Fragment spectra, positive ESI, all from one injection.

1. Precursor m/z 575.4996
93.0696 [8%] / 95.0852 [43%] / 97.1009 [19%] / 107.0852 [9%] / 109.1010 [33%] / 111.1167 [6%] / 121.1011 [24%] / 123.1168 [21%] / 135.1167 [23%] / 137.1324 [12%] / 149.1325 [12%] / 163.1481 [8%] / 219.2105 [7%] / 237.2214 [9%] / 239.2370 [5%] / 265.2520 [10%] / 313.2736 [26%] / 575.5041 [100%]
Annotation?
Ion C37H67O4+, likely [M+H-H2O]+ of C37H68O5; structure open. Likely class: Glycerolipids. (p = 0.93). Retention 46.4 min.
Peak assignments: 93.0696 = C7H9+; 95.0852 = C7H11+; 97.1009 = C7H13+; 107.0852 = C8H11+; 109.1010 = C8H13+; 111.1167 = C8H15+; 121.1011 = C9H13+; 123.1168 = C9H15+; 135.1167 = C10H15+; 137.1324 = C10H17+; 149.1325 = C11H17+; 163.1481 = C12H19+; 219.2105 = C16H27+; 237.2214 = C16H29O+; 239.2370 = C16H31O+; 265.2520 = C18H33O+; 313.2736 = C19H37O3+; 575.5041 = C37H67O4+ (precursor)

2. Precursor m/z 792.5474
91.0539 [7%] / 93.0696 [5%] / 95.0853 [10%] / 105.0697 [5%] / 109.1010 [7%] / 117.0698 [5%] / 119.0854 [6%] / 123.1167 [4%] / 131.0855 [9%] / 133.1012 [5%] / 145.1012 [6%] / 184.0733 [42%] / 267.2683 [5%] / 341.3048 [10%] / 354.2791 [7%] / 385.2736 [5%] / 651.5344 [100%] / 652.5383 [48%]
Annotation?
Ion formula C45H79NO8P+; adduct and structure open. Likely class: Glycerophospholipids. (p = 1.00). Retention 56.1 min.
Peak assignments: 91.0539 = C7H7+; 93.0696 = C7H9+; 95.0853 = C7H11+; 105.0697 = C8H9+; 109.1010 = C8H13+; 117.0698 = C9H9+; 119.0854 = C9H11+; 123.1167 = C9H15+; 131.0855 = C10H11+; 133.1012 = C10H13+; 145.1012 = C11H13+; 184.0733 = C5H15NO4P+; 267.2683 = C18H35O+; 341.3048 = C21H41O3+; 354.2791 = C24H36NO+; 385.2736 = C25H37O3+; 651.5344 = C43H71O4+

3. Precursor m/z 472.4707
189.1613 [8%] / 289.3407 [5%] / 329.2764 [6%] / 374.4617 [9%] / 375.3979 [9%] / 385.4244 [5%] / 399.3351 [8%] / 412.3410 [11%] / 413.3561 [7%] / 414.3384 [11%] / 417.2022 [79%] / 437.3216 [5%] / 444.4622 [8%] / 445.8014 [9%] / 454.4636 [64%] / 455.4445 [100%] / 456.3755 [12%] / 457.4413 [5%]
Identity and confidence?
Ion formula C29H62NO3+; adduct and structure open. (p = 0.91). Retention 59.9 min.
Peak assignments: 375.3979 = C27H51+; 454.4636 = C29H60NO2+; 455.4445 = C29H59O3+

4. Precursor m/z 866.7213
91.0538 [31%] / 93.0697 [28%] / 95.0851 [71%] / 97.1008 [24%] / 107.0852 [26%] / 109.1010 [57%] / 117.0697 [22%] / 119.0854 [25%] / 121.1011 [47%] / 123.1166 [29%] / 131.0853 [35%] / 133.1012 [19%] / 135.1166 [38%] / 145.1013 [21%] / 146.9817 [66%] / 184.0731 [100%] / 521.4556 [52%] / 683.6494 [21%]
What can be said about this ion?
TG 52:7, C55H92O6, [M+NH4]+ (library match). Compound class: triacylglycerol. Retention 68.5 min.
Peak assignments: 91.0538 = C7H7+; 93.0697 = C7H9+; 95.0851 = C7H11+; 97.1008 = C7H13+; 107.0852 = C8H11+; 109.1010 = C8H13+; 117.0697 = C9H9+; 119.0854 = C9H11+; 121.1011 = C9H13+; 123.1166 = C9H15+; 131.0853 = C10H11+; 133.1012 = C10H13+; 135.1166 = C10H15+; 145.1013 = C11H13+; 184.0731 = C9H12O4+•; 521.4556 = C33H61O4+; 683.6494 = C50H83+

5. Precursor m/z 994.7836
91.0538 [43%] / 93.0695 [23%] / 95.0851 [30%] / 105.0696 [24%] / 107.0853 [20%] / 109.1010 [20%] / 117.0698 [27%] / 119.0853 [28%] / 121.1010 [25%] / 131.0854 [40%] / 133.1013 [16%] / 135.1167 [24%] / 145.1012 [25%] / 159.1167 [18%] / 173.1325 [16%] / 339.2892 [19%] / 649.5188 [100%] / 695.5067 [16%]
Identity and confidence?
[M+NH4]+ of TG 62:13, C65H100O6 (rule-based lipid annotation). Retention 69.2 min.
Peak assignments: 91.0538 = C7H7+; 93.0695 = C7H9+; 95.0851 = C7H11+; 105.0696 = C8H9+; 107.0853 = C8H11+; 109.1010 = C8H13+; 117.0698 = C9H9+; 119.0853 = C9H11+; 121.1010 = C9H13+; 131.0854 = C10H11+; 133.1013 = C10H13+; 135.1167 = C10H15+; 145.1012 = C11H13+; 159.1167 = C12H15+; 173.1325 = C13H17+; 339.2892 = C21H39O3+; 649.5188 = C43H69O4+

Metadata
Sample origin: Homo sapiens
Mass spectrometer: LTQ Orbitrap Velos
Treatment: mock infection
Time: 3 hours
Material: Calu-3 2B4 cells
Method: lipidomics, positive mode
Study: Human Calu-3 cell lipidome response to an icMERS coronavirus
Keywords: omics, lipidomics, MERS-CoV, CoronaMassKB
